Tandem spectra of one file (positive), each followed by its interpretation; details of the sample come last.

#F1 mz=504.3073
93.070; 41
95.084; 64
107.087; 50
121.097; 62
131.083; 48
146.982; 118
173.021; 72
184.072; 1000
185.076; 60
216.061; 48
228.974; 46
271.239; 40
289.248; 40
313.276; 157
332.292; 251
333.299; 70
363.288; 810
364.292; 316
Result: Composition C25H47NO7P+; not identified further. Class: Glycerophospholipids. Estimated probability 0.99. RT = 388 s.
Fragment ions: 93.070 = C7H9+; 95.084 = C7H11+; 173.021 = C3H10O6P+; 184.072 = C5H15NO4P+; 216.061 = C5H15NO6P+; 271.239 = C20H31+; 313.276 = C22H35N+•; 332.292 = C22H38NO+; 333.299 = C19H41O4+; 363.288 = C23H39O3+

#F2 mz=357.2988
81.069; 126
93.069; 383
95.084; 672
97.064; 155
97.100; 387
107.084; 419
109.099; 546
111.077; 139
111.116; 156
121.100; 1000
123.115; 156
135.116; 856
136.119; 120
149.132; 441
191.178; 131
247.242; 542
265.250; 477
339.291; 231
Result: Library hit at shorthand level: MG 18:1 | C21H40O4 | [M+H]+. Double-bond position and branching are not determined. Compound class: monoacylglycerol. RT = 475 s.
Fragment ions: 81.069 = C6H9+; 93.069 = C7H9+; 95.084 = C7H11+; 97.064 = C6H9O+; 97.100 = C7H13+; 107.084 = C8H11+; 111.116 = C8H15+; 121.100 = C9H13+; 135.116 = C10H15+; 149.132 = C11H17+; 191.178 = C14H23+; 247.242 = C18H31+; 265.250 = C18H33O+ (C3H8O3 lost)

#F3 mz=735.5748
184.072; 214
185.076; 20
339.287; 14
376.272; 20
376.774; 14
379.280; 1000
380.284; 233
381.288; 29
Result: Composition C42H80NaO8+; not identified further. Class: Glycerolipids. Estimated probability 0.95. RT = 476 s.
Fragment ions: 184.072 = C9H12O4+•

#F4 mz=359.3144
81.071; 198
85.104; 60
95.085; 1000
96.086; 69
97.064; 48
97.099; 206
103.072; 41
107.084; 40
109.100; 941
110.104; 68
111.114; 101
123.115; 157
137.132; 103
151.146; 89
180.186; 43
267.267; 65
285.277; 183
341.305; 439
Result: Level 3: C21H42O4 | [M+H]+ | MG 18:0 or isomer. Belongs to monoacylglycerol. RT = 506 s.
Fragment ions: 95.085 = C7H11+; 107.084 = C8H11+; 109.100 = C8H13+; 123.115 = C9H15+; 137.132 = C10H17+; 267.267 = C18H35O+ (C3H8O3 lost); 285.277 = C18H37O2+ (C3H6O2 lost); 341.305 = C21H41O3+ (H2O lost)

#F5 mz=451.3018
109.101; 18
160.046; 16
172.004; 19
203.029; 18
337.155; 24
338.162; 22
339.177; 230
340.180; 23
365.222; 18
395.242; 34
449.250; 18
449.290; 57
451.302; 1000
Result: Composition C24H44NaO6+; not identified further. Estimated probability 0.92. RT = 514 s.
Fragment ions: 109.101 = C8H13+; 339.177 = C16H28NaO6+; 451.302 = precursor
Structure candidates for C24H44O6 [M+Na]+, most likely first: Sorbitan monooleate, CCCCCCCCC=CCCCCCCCC(=O)OCC(O)C1OCC(O)C1O 0.12; Stearolac, CCCCCCCCCCCCCCCCCC(=O)OC(C)C(=O)OC(C)C(=O)O 0.08; other 0.80

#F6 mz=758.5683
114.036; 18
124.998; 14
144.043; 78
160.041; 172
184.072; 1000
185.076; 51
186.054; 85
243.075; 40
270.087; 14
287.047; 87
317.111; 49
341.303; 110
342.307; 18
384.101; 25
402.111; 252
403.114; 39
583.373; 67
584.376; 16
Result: PC 34:2, C42H80NO8P, [M+H]+; phosphatidylcholine by its class-specific fragments. RT = 534 s.
Fragment ions: 144.043 = C9H6NO+; 184.072 = C5H15NO4P+; 186.054 = C11H8NO2+; 317.111 = C14H22O6P+; 341.303 = C21H41O3+

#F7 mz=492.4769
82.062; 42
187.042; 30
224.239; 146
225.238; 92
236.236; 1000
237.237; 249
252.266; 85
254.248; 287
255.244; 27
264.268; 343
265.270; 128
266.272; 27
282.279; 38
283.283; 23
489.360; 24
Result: Lipid: Cer 32:1;O2 (C32H63NO3, [M+H-H2O]+). Only the total of carbons and double bonds is known. RT = 597 s.
Fragment ions: 236.236 = C16H30N+; 252.266 = C17H34N+; 254.248 = C16H32NO+; 264.268 = C18H34N+

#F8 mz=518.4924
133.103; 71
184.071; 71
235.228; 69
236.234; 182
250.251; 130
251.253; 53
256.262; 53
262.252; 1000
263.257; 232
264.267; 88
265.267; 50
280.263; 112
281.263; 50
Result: Likely formula C34H65NO3 ([M+H-H2O]+, ion C34H64NO2+). Class: Sphingolipids. Estimated probability 0.95. RT = 602 s.
Fragment ions: 250.251 = C17H32N+; 256.262 = C16H34NO+; 262.252 = C18H32N+; 264.267 = C18H34N+; 280.263 = C18H34NO+

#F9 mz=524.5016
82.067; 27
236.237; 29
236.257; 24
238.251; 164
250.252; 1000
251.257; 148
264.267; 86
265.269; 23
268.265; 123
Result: Likely formula C33H65NO3 ([M+H]+, ion C33H66NO3+). Class: Sphingolipids. Estimated probability 0.99. RT = 612 s.
Fragment ions: 238.251 = C16H32N+; 250.252 = C17H32N+; 264.267 = C18H34N+

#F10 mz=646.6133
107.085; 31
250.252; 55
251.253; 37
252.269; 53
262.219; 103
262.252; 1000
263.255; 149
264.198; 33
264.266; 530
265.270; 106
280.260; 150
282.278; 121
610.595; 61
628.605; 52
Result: ceramide; Cer 42:3;O2; C42H79NO3; [M+H]+. RT = 715 s.
Fragment ions: 250.252 = C17H32N+; 262.252 = C18H32N+; 264.266 = C18H34N+; 282.278 = C18H36NO+

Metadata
Organism: Homo sapiens
Acquired on: maXis
Run details: material: plasma
Title: S aureus infection biomarkers
Accession: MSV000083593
